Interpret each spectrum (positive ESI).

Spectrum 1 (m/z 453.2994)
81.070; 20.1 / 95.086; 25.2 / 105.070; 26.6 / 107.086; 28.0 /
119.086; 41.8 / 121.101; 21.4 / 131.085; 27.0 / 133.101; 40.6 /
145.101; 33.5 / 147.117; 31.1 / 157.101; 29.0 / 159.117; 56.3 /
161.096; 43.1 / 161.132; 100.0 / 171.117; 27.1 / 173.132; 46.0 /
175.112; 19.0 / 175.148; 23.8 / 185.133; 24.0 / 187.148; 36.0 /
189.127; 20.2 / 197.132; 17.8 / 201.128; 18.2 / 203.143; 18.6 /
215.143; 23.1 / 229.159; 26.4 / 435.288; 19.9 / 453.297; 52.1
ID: The ion is C29H41O4+. Confidence 0.92. Observed at 4.2 min.
Peaks:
  81.070: C6H9+
  95.086: C7H11+
  105.070: C8H9+
  107.086: C8H11+
  119.086: C9H11+
  121.101: C9H13+
  131.085: C10H11+
  133.101: C10H13+
  145.101: C11H13+
  147.117: C11H15+
  157.101: C12H13+
  159.117: C12H15+
  161.096: C11H13O+
  161.132: C12H17+
  171.117: C13H15+
  173.132: C13H17+
  175.112: C12H15O+
  175.148: C13H19+
  185.133: C14H17+
  187.148: C14H19+
  189.127: C13H17O+
  197.132: C15H17+
  201.128: C14H17O+
  203.143: C14H19O+
  215.143: C15H19O+
  229.159: C16H21O+
  435.288: C29H39O3+ (loss of H2O)
  453.297: C29H41O4+ (precursor)

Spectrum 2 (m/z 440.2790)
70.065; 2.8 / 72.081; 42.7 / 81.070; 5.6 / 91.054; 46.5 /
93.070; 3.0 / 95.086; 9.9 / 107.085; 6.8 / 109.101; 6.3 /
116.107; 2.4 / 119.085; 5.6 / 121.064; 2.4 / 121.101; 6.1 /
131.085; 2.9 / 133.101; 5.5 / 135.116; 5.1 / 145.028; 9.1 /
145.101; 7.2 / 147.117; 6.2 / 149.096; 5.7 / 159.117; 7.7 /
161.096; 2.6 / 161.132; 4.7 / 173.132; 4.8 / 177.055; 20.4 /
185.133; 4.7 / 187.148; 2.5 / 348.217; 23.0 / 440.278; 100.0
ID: The ion is C27H38NO4+. Confidence 0.92. Observed at 4.5 min.
Peaks:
  70.065: C4H8N+
  72.081: C4H10N+
  81.070: C6H9+
  91.054: C7H7+
  93.070: C7H9+
  95.086: C7H11+
  107.085: C8H11+
  109.101: C8H13+
  116.107: C6H14NO+
  119.085: C9H11+
  121.064: C8H9O+
  121.101: C9H13+
  131.085: C10H11+
  133.101: C10H13+
  135.116: C10H15+
  145.028: C9H5O2+
  145.101: C11H13+
  147.117: C11H15+
  149.096: C10H13O+
  159.117: C12H15+
  161.096: C11H13O+
  161.132: C12H17+
  173.132: C13H17+
  177.055: C10H9O3+
  185.133: C14H17+
  187.148: C14H19+
  348.217: C20H30NO4+ (loss of C7H8)
  440.278: C27H38NO4+ (precursor)

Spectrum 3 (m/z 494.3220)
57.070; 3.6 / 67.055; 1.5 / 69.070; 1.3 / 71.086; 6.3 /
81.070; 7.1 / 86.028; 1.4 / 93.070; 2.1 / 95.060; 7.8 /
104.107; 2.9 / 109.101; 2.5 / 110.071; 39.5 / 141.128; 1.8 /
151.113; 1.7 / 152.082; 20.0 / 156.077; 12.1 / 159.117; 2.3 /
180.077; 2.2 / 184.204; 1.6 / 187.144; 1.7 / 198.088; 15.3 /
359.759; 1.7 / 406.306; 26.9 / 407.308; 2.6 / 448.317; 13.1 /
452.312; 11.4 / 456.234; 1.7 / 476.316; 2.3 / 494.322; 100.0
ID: Ion C26H44N3O6+, likely [M+H]+ of C26H43N3O6; structure open. Confidence 0.92. Observed at 4.7 min.
Peaks:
  57.070: C4H9+
  71.086: C5H11+
  81.070: C6H9+
  93.070: C7H9+
  95.060: C5H7N2+
  104.107: C5H14NO+
  109.101: C8H13+
  110.071: C5H8N3+
  141.128: C9H17O+
  152.082: C7H10N3O+
  156.077: C6H10N3O2+
  159.117: C12H15+
  180.077: C8H10N3O2+
  187.144: C9H19N2O2+
  198.088: C8H12N3O3+
  406.306: C23H40N3O3+ (loss of C3H4O3)
  448.317: C25H42N3O4+ (loss of CH2O2)
  452.312: C24H42N3O5+ (loss of C2H2O)
  494.322: C26H44N3O6+ (precursor)
Chance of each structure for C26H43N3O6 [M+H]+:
  CC(=O)N(C(=O)CCCCCCCCCCCCCCCCC(=O)O)C(Cc1cnc[nH]1)C(=O)O (in silico) 0.17
  other 0.83

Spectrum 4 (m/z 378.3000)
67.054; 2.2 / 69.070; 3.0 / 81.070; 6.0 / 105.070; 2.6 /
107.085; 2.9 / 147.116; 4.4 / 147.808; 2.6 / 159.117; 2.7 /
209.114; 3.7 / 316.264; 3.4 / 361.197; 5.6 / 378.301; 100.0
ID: The ion is C23H40NO3+. Class: Steroids and steroid derivatives. Confidence 0.99. Observed at 4.8 min.
Peaks:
  67.054: C5H7+
  69.070: C5H9+
  81.070: C6H9+
  105.070: C8H9+
  107.085: C8H11+
  147.116: C11H15+
  159.117: C12H15+
  316.264: C21H34NO+ (loss of C2H6O2)
  378.301: C23H40NO3+ (precursor)

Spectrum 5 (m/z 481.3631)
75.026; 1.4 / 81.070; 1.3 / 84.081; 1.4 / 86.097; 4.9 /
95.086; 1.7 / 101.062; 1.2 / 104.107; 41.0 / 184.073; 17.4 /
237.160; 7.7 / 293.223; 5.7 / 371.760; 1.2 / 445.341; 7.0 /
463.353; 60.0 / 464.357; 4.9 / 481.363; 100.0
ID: Formula only (level 4): C27H48N2O5, [M+H]+. Observed at 4.6 min.
Peaks:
  86.097: C5H12N+
  104.107: C5H14NO+
  184.073: C9H12O4+•
  237.160: C13H21N2O2+
  293.223: C17H29N2O2+
  445.341: C27H45N2O3+ (loss of 2 H2O)
  463.353: C27H47N2O4+ (loss of H2O)
  481.363: C27H49N2O5+ (precursor)

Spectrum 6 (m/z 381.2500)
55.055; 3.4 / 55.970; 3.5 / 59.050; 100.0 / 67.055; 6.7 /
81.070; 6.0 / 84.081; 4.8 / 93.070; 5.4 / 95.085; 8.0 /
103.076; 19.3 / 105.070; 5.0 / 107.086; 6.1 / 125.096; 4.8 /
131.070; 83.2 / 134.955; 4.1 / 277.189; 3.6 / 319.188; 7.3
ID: Ion C18H37O8+, likely [M+H]+ of C18H36O8; structure open. Confidence 0.94. Observed at 3.9 min.
Peaks:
  59.050: C3H7O+
  67.055: C5H7+
  81.070: C6H9+
  93.070: C7H9+
  95.085: C7H11+
  103.076: C5H11O2+
  105.070: C8H9+
  107.086: C8H11+
  125.096: C8H13O+
  131.070: C6H11O3+
Chance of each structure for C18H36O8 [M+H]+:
  CC(O)COC(C)COC(C)COC(C)COC(C)COC(C)C(=O)O (in silico) 0.18
  CC(O)COC(C)COC(C)COC(C)C(=O)OC(C)COC(C)CO 0.05
  CC(O)COC(C)COC(C)COC(C)COC(C)COCCC(=O)O 0.03
  other 0.74

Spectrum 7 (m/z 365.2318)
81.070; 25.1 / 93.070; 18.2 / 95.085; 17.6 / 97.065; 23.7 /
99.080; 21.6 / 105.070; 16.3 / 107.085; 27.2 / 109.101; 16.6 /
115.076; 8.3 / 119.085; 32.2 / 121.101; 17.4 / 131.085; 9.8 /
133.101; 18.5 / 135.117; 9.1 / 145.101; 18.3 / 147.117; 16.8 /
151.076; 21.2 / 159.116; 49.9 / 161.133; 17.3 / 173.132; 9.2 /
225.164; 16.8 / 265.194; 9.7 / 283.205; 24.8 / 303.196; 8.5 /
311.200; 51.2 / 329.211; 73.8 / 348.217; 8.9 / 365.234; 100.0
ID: The ion is C21H33O5+. Confidence 1.00. Observed at 4.3 min.
Peaks:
  81.070: C6H9+
  93.070: C7H9+
  95.085: C7H11+
  97.065: C6H9O+
  99.080: C6H11O+
  105.070: C8H9+
  107.085: C8H11+
  109.101: C8H13+
  115.076: C6H11O2+
  119.085: C9H11+
  121.101: C9H13+
  131.085: C10H11+
  133.101: C10H13+
  135.117: C10H15+
  145.101: C11H13+
  147.117: C11H15+
  151.076: C9H11O2+
  159.116: C12H15+
  161.133: C12H17+
  173.132: C13H17+
  265.194: C20H25+
  283.205: C20H27O+ (loss of CH6O4)
  303.196: C19H27O3+ (loss of C2H6O2)
  311.200: C21H27O2+ (loss of 3 H2O)
  329.211: C21H29O3+ (loss of 2 H2O)
  365.234: C21H33O5+ (precursor)

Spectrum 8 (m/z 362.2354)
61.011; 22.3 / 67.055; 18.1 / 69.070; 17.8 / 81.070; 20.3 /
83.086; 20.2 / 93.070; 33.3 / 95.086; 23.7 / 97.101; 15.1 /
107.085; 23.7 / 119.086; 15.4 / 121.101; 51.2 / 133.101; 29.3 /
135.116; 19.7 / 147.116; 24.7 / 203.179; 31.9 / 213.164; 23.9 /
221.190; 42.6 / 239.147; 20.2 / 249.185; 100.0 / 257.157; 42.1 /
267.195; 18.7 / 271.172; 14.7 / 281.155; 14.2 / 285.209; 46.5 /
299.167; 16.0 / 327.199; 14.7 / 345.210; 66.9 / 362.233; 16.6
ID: Ion formula probably C18H36NO4S+. Confidence 0.78. Observed at 4.5 min.
Peaks:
  61.011: C2H5S+
  67.055: C5H7+
  69.070: C5H9+
  81.070: C6H9+
  83.086: C6H11+
  93.070: C7H9+
  95.086: C7H11+
  97.101: C7H13+
  107.085: C8H11+
  119.086: C9H11+
  121.101: C9H13+
  133.101: C10H13+
  135.116: C10H15+
  147.116: C11H15+
  203.179: C15H23+
  213.164: C16H21+
  221.190: C15H25O+
  249.185: C16H25O2+
  257.157: C14H25O2S+
  267.195: C16H27O3+ (loss of C2H9NOS)
  271.172: C15H27O2S+ (loss of C3H9NO2)
  299.167: C16H27O3S+ (loss of C2H9NO)
  327.199: C18H31O3S+ (loss of H2O + NH3)
  345.210: C18H33O4S+ (loss of NH3)
  362.233: C18H36NO4S+ (precursor)

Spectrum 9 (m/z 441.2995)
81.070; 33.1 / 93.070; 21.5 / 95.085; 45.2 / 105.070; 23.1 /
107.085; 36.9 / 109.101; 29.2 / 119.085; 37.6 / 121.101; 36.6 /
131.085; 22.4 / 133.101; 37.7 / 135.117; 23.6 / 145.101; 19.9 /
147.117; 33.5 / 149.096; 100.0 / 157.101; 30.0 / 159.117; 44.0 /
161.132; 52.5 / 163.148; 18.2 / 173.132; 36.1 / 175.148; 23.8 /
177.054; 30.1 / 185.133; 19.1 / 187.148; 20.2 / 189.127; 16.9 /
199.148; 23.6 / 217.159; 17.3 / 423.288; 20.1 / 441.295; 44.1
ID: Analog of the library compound (COC(=O)C1(C)CCC2(C)CCC3(C)C(=C2C1)CC(=O)C1C2(C)CCC(=O)C(C)(C)C2CCC13C); mass difference -42.0470, -C3H6. Ion C28H41O4+, neutral C28H40O4. The formula is firmer than the structure. Observed at 4.6 min.
Peaks:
  81.070: C6H9+
  93.070: C7H9+
  95.085: C7H11+
  105.070: C8H9+
  107.085: C8H11+
  109.101: C8H13+
  119.085: C9H11+
  121.101: C9H13+
  131.085: C10H11+
  133.101: C10H13+
  135.117: C10H15+
  145.101: C11H13+
  147.117: C11H15+
  149.096: C10H13O+
  157.101: C12H13+
  159.117: C12H15+
  161.132: C12H17+
  163.148: C12H19+
  173.132: C13H17+
  175.148: C13H19+
  187.148: C14H19+
  199.148: C15H19+
  217.159: C15H21O+
  423.288: C28H39O3+ (loss of H2O)
  441.295: C28H41O4+ (precursor)

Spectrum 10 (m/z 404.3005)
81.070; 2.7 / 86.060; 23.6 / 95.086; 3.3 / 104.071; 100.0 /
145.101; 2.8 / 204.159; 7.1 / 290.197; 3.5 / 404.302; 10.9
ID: Ion formula probably C21H42NO6+. Another ion of the same compound would help confirm this. Confidence 0.67. Observed at 4.2 min.
Peaks:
  86.060: C4H8NO+
  104.071: C4H10NO2+
  204.159: C10H22NO3+
  404.302: C21H42NO6+ (precursor)

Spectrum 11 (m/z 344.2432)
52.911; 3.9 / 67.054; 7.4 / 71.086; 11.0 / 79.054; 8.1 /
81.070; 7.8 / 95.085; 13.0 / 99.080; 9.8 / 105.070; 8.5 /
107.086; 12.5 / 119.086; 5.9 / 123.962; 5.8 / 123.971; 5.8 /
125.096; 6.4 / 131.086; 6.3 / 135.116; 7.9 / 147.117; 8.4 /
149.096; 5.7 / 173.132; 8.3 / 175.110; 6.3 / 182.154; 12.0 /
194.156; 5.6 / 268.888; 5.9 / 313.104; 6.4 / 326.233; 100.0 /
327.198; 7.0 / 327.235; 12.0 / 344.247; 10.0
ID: Ion C18H34NO5+, likely [M+H]+ of C18H33NO5; structure open. Confidence 0.91. Observed at 4.4 min.
Peaks:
  67.054: C5H7+
  71.086: C5H11+
  79.054: C6H7+
  81.070: C6H9+
  95.085: C7H11+
  99.080: C6H11O+
  105.070: C8H9+
  107.086: C8H11+
  119.086: C9H11+
  125.096: C8H13O+
  131.086: C10H11+
  135.116: C10H15+
  147.117: C11H15+
  149.096: C10H13O+
  173.132: C13H17+
  182.154: C11H20NO+
  326.233: C18H32NO4+ (loss of H2O)
  344.247: C18H34NO5+ (precursor)

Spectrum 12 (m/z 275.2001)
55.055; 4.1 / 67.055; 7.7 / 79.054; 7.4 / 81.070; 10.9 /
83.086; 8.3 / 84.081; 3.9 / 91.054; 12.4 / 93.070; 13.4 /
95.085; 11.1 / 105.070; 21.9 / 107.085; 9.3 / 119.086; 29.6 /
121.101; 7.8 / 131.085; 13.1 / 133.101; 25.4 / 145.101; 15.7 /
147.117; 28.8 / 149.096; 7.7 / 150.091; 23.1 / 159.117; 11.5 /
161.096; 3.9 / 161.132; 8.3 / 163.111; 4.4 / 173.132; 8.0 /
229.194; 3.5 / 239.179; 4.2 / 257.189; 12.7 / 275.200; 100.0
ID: [M+H-H2O]+ of FA 18:4;O, C18H28O3; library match, given at the level the spectrum supports. Observed at 4.0 min.
Peaks:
  55.055: C4H7+
  67.055: C5H7+
  79.054: C6H7+
  81.070: C6H9+
  83.086: C6H11+
  91.054: C7H7+
  93.070: C7H9+
  95.085: C7H11+
  105.070: C8H9+
  107.085: C8H11+
  119.086: C9H11+
  121.101: C9H13+
  131.085: C10H11+
  133.101: C10H13+
  145.101: C11H13+
  147.117: C11H15+
  149.096: C10H13O+
  159.117: C12H15+
  161.132: C12H17+
  163.111: C11H15O+
  173.132: C13H17+
  257.189: C18H25O+ (loss of H2O)
  275.200: C18H27O2+ (precursor)

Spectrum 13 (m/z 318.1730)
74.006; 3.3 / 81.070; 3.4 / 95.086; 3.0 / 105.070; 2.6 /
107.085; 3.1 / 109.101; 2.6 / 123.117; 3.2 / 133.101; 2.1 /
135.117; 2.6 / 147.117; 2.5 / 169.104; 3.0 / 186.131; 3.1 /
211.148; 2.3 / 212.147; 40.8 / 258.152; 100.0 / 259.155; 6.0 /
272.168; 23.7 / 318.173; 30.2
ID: Ion C15H28NO4S+, likely [M+H]+ of C15H27NO4S; structure open. Confidence 0.81. Observed at 4.5 min.
Peaks:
  212.147: C12H22NS+
  258.152: C13H24NO2S+ (loss of C2H4O2)
  272.168: C14H26NO2S+ (loss of CH2O2)
  318.173: C15H28NO4S+ (precursor)

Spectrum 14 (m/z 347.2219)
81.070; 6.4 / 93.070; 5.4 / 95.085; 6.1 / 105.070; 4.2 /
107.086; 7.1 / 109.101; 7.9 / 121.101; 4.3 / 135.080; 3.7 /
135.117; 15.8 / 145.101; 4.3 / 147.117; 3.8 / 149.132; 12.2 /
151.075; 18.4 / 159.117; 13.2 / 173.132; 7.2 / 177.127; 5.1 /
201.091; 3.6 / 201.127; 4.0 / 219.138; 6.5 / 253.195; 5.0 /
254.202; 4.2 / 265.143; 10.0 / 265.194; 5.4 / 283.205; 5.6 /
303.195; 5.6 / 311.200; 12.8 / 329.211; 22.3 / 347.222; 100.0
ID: Ion C21H31O4+, likely [M+H]+ of C21H30O4; structure open. Confidence 0.82. Observed at 4.4 min.
Peaks:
  81.070: C6H9+
  93.070: C7H9+
  95.085: C7H11+
  105.070: C8H9+
  107.086: C8H11+
  109.101: C8H13+
  121.101: C9H13+
  135.080: C9H11O+
  135.117: C10H15+
  145.101: C11H13+
  147.117: C11H15+
  149.132: C11H17+
  151.075: C9H11O2+
  159.117: C12H15+
  173.132: C13H17+
  177.127: C12H17O+
  201.091: C13H13O2+
  201.127: C14H17O+
  219.138: C14H19O2+
  253.195: C19H25+ (loss of C2H6O4)
  254.202: C19H26+•
  265.143: C15H21O4+ (loss of C6H10)
  265.194: C20H25+ (loss of CH6O4)
  283.205: C20H27O+ (loss of CH2O2 + H2O)
  303.195: C19H27O3+ (loss of C2H4O)
  311.200: C21H27O2+ (loss of 2 H2O)
  329.211: C21H29O3+ (loss of H2O)
  347.222: C21H31O4+ (precursor)
Chance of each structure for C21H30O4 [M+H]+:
  CC12CCCC=C1CCC1C2C(=O)CC2(C)C1CCC2(O)C(=O)CO 0.11
  CC12CCC3C(CCC4CCCCC43C)C1=CC(=O)C2C(=O)C(O)O 0.05
  CC12CC(=O)C3C(CCC4CC(O)CCC43C)C1CCC2C(=O)C=O (in silico) 0.04
  other 0.80

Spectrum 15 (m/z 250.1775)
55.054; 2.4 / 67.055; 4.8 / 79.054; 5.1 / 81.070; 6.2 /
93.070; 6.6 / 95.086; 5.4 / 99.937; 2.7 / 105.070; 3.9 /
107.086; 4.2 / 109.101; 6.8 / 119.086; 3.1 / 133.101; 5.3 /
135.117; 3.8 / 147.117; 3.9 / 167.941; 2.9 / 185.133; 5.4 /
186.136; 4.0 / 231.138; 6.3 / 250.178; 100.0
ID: The ion is C13H25NNaO2+. Another ion of the same compound would help confirm this. Confidence 0.97. Observed at 4.7 min.
Peaks:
  55.054: C4H7+
  67.055: C5H7+
  79.054: C6H7+
  81.070: C6H9+
  93.070: C7H9+
  95.086: C7H11+
  105.070: C8H9+
  107.086: C8H11+
  109.101: C8H13+
  119.086: C9H11+
  133.101: C10H13+
  135.117: C10H15+
  147.117: C11H15+
  250.178: C13H25NNaO2+ (precursor)

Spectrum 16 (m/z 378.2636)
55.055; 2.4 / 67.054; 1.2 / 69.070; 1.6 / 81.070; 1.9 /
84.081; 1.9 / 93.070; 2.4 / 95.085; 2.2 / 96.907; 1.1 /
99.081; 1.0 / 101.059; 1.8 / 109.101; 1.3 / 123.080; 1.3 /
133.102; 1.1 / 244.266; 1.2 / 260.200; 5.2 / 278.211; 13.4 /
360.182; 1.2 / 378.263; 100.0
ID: The ion is C22H36NO4+. Confidence 1.00. Observed at 4.1 min.
Peaks:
  55.055: C4H7+
  67.054: C5H7+
  69.070: C5H9+
  81.070: C6H9+
  84.081: C5H10N+
  93.070: C7H9+
  95.085: C7H11+
  99.081: C6H11O+
  101.059: C5H9O2+
  109.101: C8H13+
  123.080: C8H11O+
  133.102: C10H13+
  260.200: C17H26NO+
  278.211: C17H28NO2+
  378.263: C22H36NO4+ (precursor)

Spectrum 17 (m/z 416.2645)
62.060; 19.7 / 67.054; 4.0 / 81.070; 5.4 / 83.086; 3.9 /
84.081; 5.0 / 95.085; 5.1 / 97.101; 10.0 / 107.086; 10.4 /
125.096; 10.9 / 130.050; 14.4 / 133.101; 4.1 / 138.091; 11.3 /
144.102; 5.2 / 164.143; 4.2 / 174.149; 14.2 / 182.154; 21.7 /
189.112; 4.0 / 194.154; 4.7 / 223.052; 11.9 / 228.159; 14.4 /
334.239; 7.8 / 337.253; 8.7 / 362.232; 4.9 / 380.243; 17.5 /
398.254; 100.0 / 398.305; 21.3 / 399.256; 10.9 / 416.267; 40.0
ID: Ion formula probably C21H38NO7+. Confidence 0.50. Observed at 3.9 min.
Peaks:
  62.060: C2H8NO+
  67.054: C5H7+
  81.070: C6H9+
  84.081: C5H10N+
  95.085: C7H11+
  97.101: C7H13+
  107.086: C8H11+
  125.096: C8H13O+
  130.050: C5H8NO3+
  133.101: C10H13+
  138.091: C8H12NO+
  144.102: C7H14NO2+
  164.143: C11H18N+
  174.149: C9H20NO2+
  182.154: C11H20NO+
  189.112: C9H17O4+
  194.154: C12H20NO+
  228.159: C12H22NO3+
  362.232: C21H32NO4+ (loss of 3 H2O)
  380.243: C21H34NO5+ (loss of 2 H2O)
  398.254: C21H36NO6+ (loss of H2O)
  416.267: C21H38NO7+ (precursor)

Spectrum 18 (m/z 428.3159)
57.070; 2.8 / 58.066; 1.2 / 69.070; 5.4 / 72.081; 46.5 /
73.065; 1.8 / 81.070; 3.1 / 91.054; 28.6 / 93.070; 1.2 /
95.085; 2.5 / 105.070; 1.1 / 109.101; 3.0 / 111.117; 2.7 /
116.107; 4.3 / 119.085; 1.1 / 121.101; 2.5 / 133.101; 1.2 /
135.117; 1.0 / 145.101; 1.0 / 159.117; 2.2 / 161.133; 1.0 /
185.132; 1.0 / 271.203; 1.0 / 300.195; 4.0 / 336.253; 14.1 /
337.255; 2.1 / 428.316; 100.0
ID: The ion is C27H42NO3+. Confidence 1.00. Observed at 4.9 min.
Peaks:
  57.070: C4H9+
  69.070: C5H9+
  72.081: C4H10N+
  81.070: C6H9+
  91.054: C7H7+
  95.085: C7H11+
  109.101: C8H13+
  111.117: C8H15+
  116.107: C6H14NO+
  121.101: C9H13+
  159.117: C12H15+
  300.195: C19H26NO2+
  336.253: C20H34NO3+ (loss of C7H8)
  428.316: C27H42NO3+ (precursor)

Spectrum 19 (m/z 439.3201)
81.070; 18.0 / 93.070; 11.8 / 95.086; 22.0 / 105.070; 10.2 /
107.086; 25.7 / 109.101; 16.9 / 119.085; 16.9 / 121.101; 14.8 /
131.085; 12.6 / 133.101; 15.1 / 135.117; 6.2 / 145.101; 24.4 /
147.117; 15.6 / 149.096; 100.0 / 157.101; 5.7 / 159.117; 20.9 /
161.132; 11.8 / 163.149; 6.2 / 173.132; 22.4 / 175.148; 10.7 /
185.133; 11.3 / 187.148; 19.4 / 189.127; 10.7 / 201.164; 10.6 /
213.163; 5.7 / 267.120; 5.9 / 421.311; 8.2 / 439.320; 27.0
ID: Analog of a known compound (COC(=O)C1(C)CCC2(C)CCC3(C)C(=C2C1)CC(=O)C1C2(C)CCC(=O)C(C)(C)C2CCC13C); mass difference -44.0262, -C2H4O. So [M+H]+ of C29H42O3. The link is tentative. Observed at 4.9 min.
Peaks:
  81.070: C6H9+
  93.070: C7H9+
  95.086: C7H11+
  105.070: C8H9+
  107.086: C8H11+
  109.101: C8H13+
  119.085: C9H11+
  121.101: C9H13+
  131.085: C10H11+
  133.101: C10H13+
  135.117: C10H15+
  145.101: C11H13+
  147.117: C11H15+
  149.096: C10H13O+
  157.101: C12H13+
  159.117: C12H15+
  161.132: C12H17+
  163.149: C12H19+
  173.132: C13H17+
  175.148: C13H19+
  187.148: C14H19+
  189.127: C13H17O+
  421.311: C29H41O2+ (loss of H2O)
  439.320: C29H43O3+ (precursor)

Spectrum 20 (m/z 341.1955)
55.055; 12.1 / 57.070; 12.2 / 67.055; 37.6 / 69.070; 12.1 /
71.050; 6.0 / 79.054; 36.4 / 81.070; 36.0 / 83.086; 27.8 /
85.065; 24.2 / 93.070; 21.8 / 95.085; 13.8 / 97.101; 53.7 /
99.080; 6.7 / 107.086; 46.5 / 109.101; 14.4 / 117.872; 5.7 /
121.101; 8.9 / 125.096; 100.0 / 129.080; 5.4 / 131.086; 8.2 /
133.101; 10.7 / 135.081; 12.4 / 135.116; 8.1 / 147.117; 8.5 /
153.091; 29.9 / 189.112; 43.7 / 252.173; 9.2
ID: The ion is C18H29O6+. Confidence 0.94. Observed at 4.5 min.
Peaks:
  55.055: C4H7+
  57.070: C4H9+
  67.055: C5H7+
  69.070: C5H9+
  71.050: C4H7O+
  79.054: C6H7+
  81.070: C6H9+
  83.086: C6H11+
  85.065: C5H9O+
  93.070: C7H9+
  95.085: C7H11+
  97.101: C7H13+
  99.080: C6H11O+
  107.086: C8H11+
  109.101: C8H13+
  121.101: C9H13+
  125.096: C8H13O+
  131.086: C10H11+
  133.101: C10H13+
  135.081: C9H11O+
  135.116: C10H15+
  147.117: C11H15+
  153.091: C9H13O2+
  189.112: C9H17O4+
Chance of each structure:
  9-[(8-carboxyoctanoyl)oxy]-9-oxononanoic acid, O=C(O)CCCCCCCC(=O)OC(=O)CCCCCCCC(=O)O as [M+H-H2O]+ 0.09
  O=C1CCCCCCCC(=O)OC(=O)CCCCCCCC(=O)O1 as [M+H]+ (in silico) 0.07
  other 0.84

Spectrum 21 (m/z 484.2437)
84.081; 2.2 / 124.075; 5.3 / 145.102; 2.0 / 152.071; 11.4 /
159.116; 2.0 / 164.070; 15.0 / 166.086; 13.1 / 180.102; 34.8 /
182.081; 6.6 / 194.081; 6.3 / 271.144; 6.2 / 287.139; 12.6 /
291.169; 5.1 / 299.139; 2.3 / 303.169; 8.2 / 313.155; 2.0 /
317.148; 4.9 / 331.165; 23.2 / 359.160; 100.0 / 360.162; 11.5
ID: Ion C26H34N3O6+, likely [M+H]+ of C26H33N3O6; structure open. Confidence 0.92. Observed at 4.2 min.
Peaks:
  124.075: C7H10NO+
  152.071: C8H10NO2+
  164.070: C9H10NO2+
  166.086: C9H12NO2+
  180.102: C10H14NO2+
  182.081: C9H12NO3+
  194.081: C10H12NO3+
  271.144: C16H19N2O2+
  287.139: C16H19N2O3+
  291.169: C16H23N2O3+
  303.169: C17H23N2O3+
  317.148: C17H21N2O4+
  331.165: C18H23N2O4+
  359.160: C19H23N2O5+

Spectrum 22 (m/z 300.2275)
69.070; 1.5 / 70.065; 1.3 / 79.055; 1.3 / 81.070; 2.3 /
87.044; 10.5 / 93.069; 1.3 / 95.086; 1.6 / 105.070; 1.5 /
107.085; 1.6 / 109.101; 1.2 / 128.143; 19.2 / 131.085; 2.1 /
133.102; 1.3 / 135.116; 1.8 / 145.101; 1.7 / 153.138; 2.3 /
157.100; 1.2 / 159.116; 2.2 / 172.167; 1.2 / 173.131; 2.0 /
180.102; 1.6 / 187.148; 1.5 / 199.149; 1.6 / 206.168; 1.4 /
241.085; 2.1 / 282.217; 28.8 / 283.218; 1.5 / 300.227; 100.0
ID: Best formula C15H29N3O3 as [M+H]+; not identified further. Observed at 4.1 min.
Peaks:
  69.070: C5H9+
  70.065: C4H8N+
  79.055: C6H7+
  81.070: C6H9+
  87.044: C4H7O2+
  93.069: C7H9+
  95.086: C7H11+
  105.070: C8H9+
  107.085: C8H11+
  109.101: C8H13+
  128.143: C8H18N+
  131.085: C10H11+
  133.102: C10H13+
  135.116: C10H15+
  145.101: C11H13+
  153.138: C9H17N2+
  157.100: C12H13+
  159.116: C12H15+
  187.148: C14H19+
  282.217: C15H28N3O2+ (loss of H2O)
  300.227: C15H30N3O3+ (precursor)

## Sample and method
Organism or sample type: Mus musculus
MS platform: Q Exactive
Preparation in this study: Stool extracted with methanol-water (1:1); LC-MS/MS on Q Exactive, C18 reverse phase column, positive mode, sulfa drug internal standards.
Sample metadata: method: C18 reverse phase, positive mode, Q Exactive; treatment: BBS (control); time: surgery; extract: methanol-water (1:1); material: stool; strain: C57BL/6N; latitude and longitude as deposited: 42.06 N, 87.67 W; sleep: ad libitum
Data set: ONR Primary - Stool
